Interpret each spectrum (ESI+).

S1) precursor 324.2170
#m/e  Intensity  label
79.0543  3
81.0700  6  C6H9+
83.0857  4
85.0649  5  C5H9O+
91.0543  12  C7H7+
93.0699  62  C7H9+
95.0856  19  C7H11+
97.1012  5  C7H13+
105.0701  3
107.0856  8  C8H11+
109.1012  10  C8H13+
110.0964  10  C7H12N+
111.0805  7  C7H11O+
115.0754  4
119.0856  37  C9H11+
125.0962  8  C8H13O+
133.1012  28  C10H13+
135.0806  6  C9H11O+
136.1121  48  C9H14N+
137.0962  20  C9H13O+
139.0756  5  C8H11O2+
150.1278  5  C10H16N+
151.1118  18  C10H15O+
152.1066  4  C9H14NO+
153.0911  7  C9H13O2+
154.1227  100  C9H16NO+
156.1020  12  C8H14NO2+
168.1383  13  C10H18NO+
170.1176  59  C9H16NO2+
174.1125  14  C8H16NO3+
188.1284  7  C9H18NO3+
191.1042  4
271.1695  4  C18H23O2+ (2 H2O + NH3 lost)
282.1309  8
289.1801  6  C18H25O3+ (H2O + NH3 lost)
306.2060  10  C18H28NO3+ (H2O lost)
Which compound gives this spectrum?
Composition C18H30NO4+; not identified further. It comes off at 7.4 min.

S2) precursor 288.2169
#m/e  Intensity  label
81.0700  9  C6H9+
90.0550  22
93.0698  11  C7H9+
95.0854  17  C7H11+
102.1278  48
107.0855  14  C8H11+
109.0648  9  C7H9O+
109.1012  10  C8H13+
111.0806  9  C7H11O+
119.0856  8  C9H11+
121.1016  10  C9H13+
123.0805  12  C8H11O+
123.1168  8  C9H15+
128.1070  17
133.1013  16  C10H13+
139.0754  8  C8H11O2+
147.1168  20  C11H15+
151.1119  18  C10H15O+
161.1327  14  C12H17+
165.0914  17
175.1116  8  C12H15O+
189.1275  26  C13H17O+ (C2H13NO3 lost)
193.0860  9
193.1218  16  C12H17O2+ (C3H13NO2 lost)
201.0390  8
207.1379  52  C13H19O2+ (C2H11NO2 lost)
211.1331  20  C12H19O3+ (C3H11NO lost)
225.1491  17  C13H21O3+ (C2H9NO lost)
235.1700  8  C15H23O2+ (2 H2O + NH3 lost)
239.0914  8
242.2113  52  C14H28NO2+ (CH2O2 lost)
243.1593  100  C13H23O4+ (C2H7N lost)
253.1432  11
253.1812  10
270.2252  37
271.1177  9
Annotation?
Composition C15H30NO4+; not identified further. It comes off at 7.3 min.

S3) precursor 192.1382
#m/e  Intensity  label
91.0542  3
100.0757  15  C5H10NO+ (C7H8 lost)
119.0492  77  C8H7O+ (C4H11N lost)
192.1383  100  C12H18NO+ (precursor)
Best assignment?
C12H17NO, seen as [M+H]+; assigned to DEET, CCN(CC)C(=O)c1cccc(C)c1. Likely class: Benzene and substituted derivatives. It comes off at 7.6 min.
Chance of each structure for C12H17NO [M+H]+: DEET, CCN(CC)C(=O)c1cccc(C)c1 0.94 | none of these 0.06

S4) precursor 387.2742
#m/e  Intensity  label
79.0545  14  C6H7+
81.0700  26  C6H9+
85.1013  24  C6H13+
93.0699  24  C7H9+
95.0855  33  C7H11+
97.0649  9  C6H9O+
97.1012  14  C7H13+
99.0804  8  C6H11O+
105.0699  8  C8H9+
107.0856  17  C8H11+
109.1013  12  C8H13+
113.0961  23  C7H13O+
119.0857  10  C9H11+
121.1012  33  C9H13+
125.0962  16  C8H13O+
131.0857  8  C10H11+
133.1012  11  C10H13+
135.1169  10  C10H15+
139.1118  27  C9H15O+
141.1274  9  C9H17O+
147.1168  12  C11H15+
149.0961  11  C10H13O+
151.1119  11  C10H15O+
155.1066  11  C9H15O2+
165.1275  18  C11H17O+
167.1068  10  C10H15O2+
183.1380  13  C11H19O2+
185.1171  12  C10H17O3+
189.1124  11  C9H17O4+
203.1278  12  C10H19O4+
259.1538  11  C13H23O5+
277.2164  100  C18H29O2+
295.2268  39  C18H31O3+ (C3H8O3 lost)
351.2535  10  C21H35O4+ (2 H2O lost)
369.2651  10
387.2751  14  C21H39O6+ (precursor)
Which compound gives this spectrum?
Composition C21H39O6+; not identified further. It comes off at 7.6 min.

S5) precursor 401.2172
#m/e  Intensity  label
83.0493  7  C5H7O+
93.0700  5  C7H9+
95.0857  3
97.0285  2
101.0598  26  C5H9O2+
107.0855  3
109.1012  3
111.0442  51  C6H7O2+
119.0856  6  C9H11+
123.0441  4  C7H7O2+
125.0598  6  C7H9O2+
125.0960  2
129.0547  53  C6H9O3+
136.1124  5
137.0962  4
141.0546  7  C7H9O3+
147.0653  28  C6H11O4+
149.0599  2
153.0913  3
154.1228  13
167.0704  11  C9H11O3+
169.1222  2
170.1176  13
183.1017  22  C10H15O3+
188.1281  3
201.1123  64  C10H17O4+
205.1225  2
223.1331  100  C13H19O3+
233.1172  2
251.1280  49  C14H19O4+
255.1590  4  C14H23O4+
295.1543  7  C16H23O5+
324.2171  3
329.1599  3
401.2191  4  C20H33O8+ (precursor)
Annotation?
Composition C20H33O8+; not identified further. It comes off at 7.5 min.

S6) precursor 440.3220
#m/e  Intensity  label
81.0701  3
87.0442  4  C4H7O2+
89.0598  11  C4H9O2+
93.0701  2
97.0650  20  C6H9O+
99.0441  5  C5H7O2+
99.0805  5  C6H11O+
101.0961  3
107.0856  2
115.0755  100  C6H11O2+
117.0911  55  C6H13O2+
123.0805  2
133.0861  8  C6H13O3+
133.1014  2
149.0963  2
155.1070  3
163.1121  3
165.0913  2
166.1232  2
170.1176  3
173.1176  8  C9H17O3+
175.1332  18  C9H19O3+
191.1069  2
209.1174  7  C12H17O3+
231.1591  8  C12H23O4+
233.1747  6  C12H25O4+
289.2016  2
347.2451  2
What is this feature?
Ion C21H46NO8+, likely [M+NH4]+ of C21H42O8; structure open. Likely class: Organooxygen compounds. It comes off at 7.4 min.
Chance of each structure for C21H42O8 [M+NH4]+: CC(O)COC(C)COC(C)COC(C)COC(C)COC(C)COCC1CO1 (in silico) 0.13 | none of these 0.87

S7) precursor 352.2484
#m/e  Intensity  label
81.0700  6  C6H9+
91.0542  5  C7H7+
93.0699  80  C7H9+
95.0491  3
101.0597  3
105.0698  6  C8H9+
107.0859  3
110.0964  12  C7H12N+
121.1012  9  C9H13+
133.1012  79  C10H13+
138.1278  4
139.1117  5  C9H15O+
147.1168  2
149.0959  3
150.1278  14  C10H16N+
151.1118  65  C10H15O+
156.1385  3
166.1229  6  C10H16NO+
167.1067  2
168.1383  25  C10H18NO+
170.1180  2
184.1333  100  C10H18NO2+
185.1174  2
202.1438  14  C10H20NO3+
233.1305  5
334.2405  3
352.2503  27  C20H34NO4+ (precursor)
Which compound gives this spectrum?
Composition C20H34NO4+; not identified further. It comes off at 7.4 min.

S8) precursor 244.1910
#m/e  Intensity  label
79.0543  2
81.0699  11  C6H9+
83.0855  8  C6H11+
93.0698  4  C7H9+
95.0854  9  C7H11+
97.0647  3
97.1010  6  C7H13+
107.0854  8  C8H11+
109.1010  2
111.0803  3
114.0912  2
121.1010  7  C9H13+
124.1119  3
131.0853  2
135.1166  2
138.1275  2
163.1479  18  C12H19+ (CH7NO3 lost)
173.1323  6  C13H17+ (H9NO3 lost)
180.1744  37  C12H22N+ (CH2O2 + H2O lost)
181.1584  7  C12H21O+ (CH5NO2 lost)
190.1587  2
198.1849  6  C12H24NO+ (CH2O2 lost)
208.1693  20  C13H22NO+ (2 H2O lost)
226.1799  100  C13H24NO2+ (H2O lost)
227.1639  2
Which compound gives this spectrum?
Ion C13H26NO3+, likely [M+H]+ of C13H25NO3; structure open. Likely class: Fatty Acyls. It comes off at 7.4 min.
Chance of each structure for C13H25NO3 [M+H]+: 13-amino-13-oxotridecanoic acid, NC(=O)CCCCCCCCCCCC(=O)O (in silico) 0.21 | none of these 0.79

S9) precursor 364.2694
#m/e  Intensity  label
79.0544  3
81.0701  5  C6H9+
85.0649  75  C5H9O+
91.0542  2
93.0700  4
95.0855  6  C7H11+
97.1012  3
107.0855  16  C8H11+
109.0648  10  C7H9O+
121.1012  12  C9H13+
123.0804  5  C8H11O+
125.0961  7  C8H13O+
131.0855  5  C10H11+
139.1118  7  C9H15O+
149.0962  18  C10H13O+
163.1329  5  C8H19O3+
167.1067  100  C10H15O2+
185.1172  23  C10H17O3+
293.2108  3
310.1911  2
328.2021  5
346.2127  4
What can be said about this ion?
Ion C18H38NO6+, likely [M+NH4]+ of C18H34O6; structure open. It comes off at 7.5 min.

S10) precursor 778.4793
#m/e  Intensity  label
81.0700  6  C6H9+
87.0442  14  C4H7O2+
89.0598  69  C4H9O2+
99.0441  100  C5H7O2+
99.0805  12  C6H11O+
113.0962  3
117.0547  5  C5H9O3+
131.0703  3
133.0859  46  C6H13O3+
143.0703  4
143.1067  5  C8H15O2+
177.1122  8  C8H17O4+
187.1326  3
215.1279  13  C11H19O4+
259.1541  3
Annotation?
Ion C35H72NO17+, likely [M+NH4]+ of C35H68O17; structure open. It comes off at 7.1 min.
Chance of each structure for C35H68O17 [M+NH4]+: C#CCOCCOCCOCCOCCOCCOCCOCCOCCOCCOCCOCCOCCOCCOCCOCCOCCO 0.16 | none of these 0.84

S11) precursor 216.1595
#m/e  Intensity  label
86.0965  83  C5H12N+
128.1070  57  C7H14NO+ (C4H8O2 lost)
156.1019  3
170.1176  100  C9H16NO2+ (C2H6O lost)
174.1489  12  C9H20NO2+ (C2H2O lost)
184.1333  3
216.1593  3  C11H22NO3+ (precursor)
What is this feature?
C11H21NO3, seen as [M+H]+; assigned to Ethyl 3-(N-butylacetamido)propionate, CCCCN(CCC(=O)OCC)C(C)=O. Likely class: Carboxylic acids and derivatives. It comes off at 7.1 min.
Chance of each structure for C11H21NO3 [M+H]+: Ethyl 3-(N-butylacetamido)propionate, CCCCN(CCC(=O)OCC)C(C)=O 0.96 | none of these 0.04

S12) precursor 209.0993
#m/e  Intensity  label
81.0700  1
93.0698  2  C7H9+
99.0440  2
99.0804  2  C6H11O+
105.0698  1
107.0855  3  C8H11+
109.1013  1
111.0802  1
119.0856  1
121.1012  1
125.0961  28  C8H13O+ (C4H4S lost)
133.1011  3  C10H13+ (C2H4OS lost)
135.0263  2  C8H7S+ (C4H10O lost)
143.0854  1
147.0263  1
148.0341  3
149.0419  4  C9H9S+ (C3H8O lost)
150.0497  1
151.0576  3  C9H11S+ (C3H6O lost)
151.1116  2  C10H15O+ (C2H2S lost)
153.0909  2
158.1090  6  C12H14+•
159.1169  1
161.0420  1
162.0497  6  C10H10S+•
163.0576  39  C10H11S+ (C2H6O lost)
163.1482  2
165.0733  1
167.0526  1
176.0654  9  C11H12S+•
177.0546  1
177.0731  1
191.0887  8  C12H15S+ (H2O lost)
191.1425  1
192.0966  11  C12H16S+•
209.0994  100  C12H17OS+ (precursor)
Which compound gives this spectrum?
Composition C12H17OS+; not identified further. It comes off at 7.3 min.

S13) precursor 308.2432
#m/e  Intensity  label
79.0545  2
81.0701  17  C6H9+
87.0442  3
97.0649  8  C6H9O+
99.0805  36  C6H11O+
101.0598  4
101.0962  11  C6H13O+
115.0754  42  C6H11O2+
117.0911  18  C6H13O2+
157.1225  100  C9H17O2+
175.1330  8  C9H19O3+
215.1640  4  C12H23O3+ (C3H11NO2 lost)
290.2480  2
291.2168  47  C15H31O5+ (NH3 lost)
What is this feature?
Ion C15H34NO5+, likely [M+NH4]+ of C15H30O5; structure open. It comes off at 7.6 min.

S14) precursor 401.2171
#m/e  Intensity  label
87.0442  4
89.0235  3
89.0598  4  C4H9O2+
93.0700  5  C7H9+
99.0441  26  C5H7O2+
111.0440  3
119.0856  4  C9H11+
121.1012  3
133.0860  3
133.1011  4  C10H13+
147.0804  2
149.0962  3
151.1117  3
159.1170  13  C12H15+
161.1325  8  C12H17+
163.1118  9  C11H15O+
167.0704  7  C9H11O3+
170.1176  4
177.0550  3
177.1276  7  C12H17O+
187.1117  4  C13H15O+
189.1275  9  C13H17O+
191.1068  5  C12H15O2+
195.0652  7  C10H11O4+
205.1225  28  C13H17O2+
207.1384  4
209.1172  6  C12H17O3+
223.1331  7  C13H19O3+
233.1174  7
235.1329  3
237.1121  3
251.1278  6  C14H19O4+
253.1436  19  C14H21O4+
267.1591  3
277.1437  3
295.1542  100  C16H23O5+
What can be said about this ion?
Ion formula probably C20H33O8+. It comes off at 7.1 min.

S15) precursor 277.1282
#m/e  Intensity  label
105.0182  8  C3H5O4+
115.0389  3  C5H7O3+
129.0182  11  C5H5O4+
133.0495  16  C5H9O4+
139.0026  4
157.0136  2
157.0495  100  C7H9O4+
203.0913  4  C9H15O5+ (C3H6O2 lost)
Best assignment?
[M+H]+, C12H20O7, CCOC(=O)CC(O)(CC(=O)OCC)C(=O)OCC, Triethyl citrate [level 2]. Class: Carboxylic acids and derivatives. It comes off at 7.0 min.

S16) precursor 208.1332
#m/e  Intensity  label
84.9598  27
88.0216  45
100.0757  9  C5H10NO+
102.9703  5
120.9809  2
122.0093  5
125.9863  7
135.0441  77  C8H7O2+ (C4H11N lost)
143.9969  10
208.1332  100  C12H18NO2+ (precursor)
Identity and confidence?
Composition C12H18NO2+; not identified further. Likely class: Benzene and substituted derivatives. It comes off at 7.5 min.

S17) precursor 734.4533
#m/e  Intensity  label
81.0701  7  C6H9+
87.0442  15  C4H7O2+
89.0598  64  C4H9O2+
99.0441  100  C5H7O2+
99.0805  13  C6H11O+
113.0961  2
117.0546  5  C5H9O3+
131.0703  3
133.0860  44  C6H13O3+
143.0703  3
143.1068  7  C8H15O2+
177.1122  9  C8H17O4+
187.1328  3
215.1280  5  C11H19O4+
Annotation?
Ion C33H68NO16+, likely [M+NH4]+ of C33H64O16; structure open. It comes off at 7.1 min.

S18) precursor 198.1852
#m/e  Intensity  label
79.0545  6  C6H7+
81.0701  31  C6H9+
83.0494  4  C5H7O+
83.0857  62  C6H11+
85.0650  5  C5H9O+
85.1012  2  C6H13+
86.0602  11  C4H8NO+
93.0700  15  C7H9+
95.0856  22  C7H11+
96.0888  3
97.0649  21  C6H9O+
97.1012  48  C7H13+
99.0804  2  C6H11O+ (C6H13N lost)
100.0757  23  C5H10NO+ (C7H14 lost)
107.0856  32  C8H11+ (C4H13NO lost)
109.1013  11  C8H13+ (C4H11NO lost)
111.0805  20  C7H11O+ (C5H13N lost)
111.1167  3  C8H15+ (C4H9NO lost)
114.0914  22  C6H12NO+ (C6H12 lost)
121.1012  22  C9H13+ (C3H11NO lost)
123.1169  9  C9H15+ (C3H9NO lost)
125.0961  13  C8H13O+ (C4H11N lost)
126.9556  2
128.1071  12  C7H14NO+ (C5H10 lost)
135.1170  13  C10H15+ (C2H9NO lost)
137.1322  3  C10H17+ (C2H7NO lost)
139.1118  4  C9H15O+ (C3H9N lost)
139.1481  5  C10H19+ (C2H5NO lost)
142.1226  6  C8H16NO+ (C4H8 lost)
156.1747  7
163.1482  98  C12H19+ (H2O + NH3 lost)
181.1588  54  C12H21O+ (NH3 lost)
198.1853  100  C12H24NO+ (precursor)
Best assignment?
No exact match. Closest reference: 3-hydroxylauric acid, CCCCCCCCCC(O)CC(=O)O ([M+H-H2O]+ 199.1693), shifted by -0.9840 (+HN -O). That gives C12H24NO+. Probably O replaced by NH (such as acid to amide); the site is not known. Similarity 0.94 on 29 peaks. It comes off at 7.4 min.

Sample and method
Source given for the study: environmental samples
Mass spectrometer: Q Exactive
Study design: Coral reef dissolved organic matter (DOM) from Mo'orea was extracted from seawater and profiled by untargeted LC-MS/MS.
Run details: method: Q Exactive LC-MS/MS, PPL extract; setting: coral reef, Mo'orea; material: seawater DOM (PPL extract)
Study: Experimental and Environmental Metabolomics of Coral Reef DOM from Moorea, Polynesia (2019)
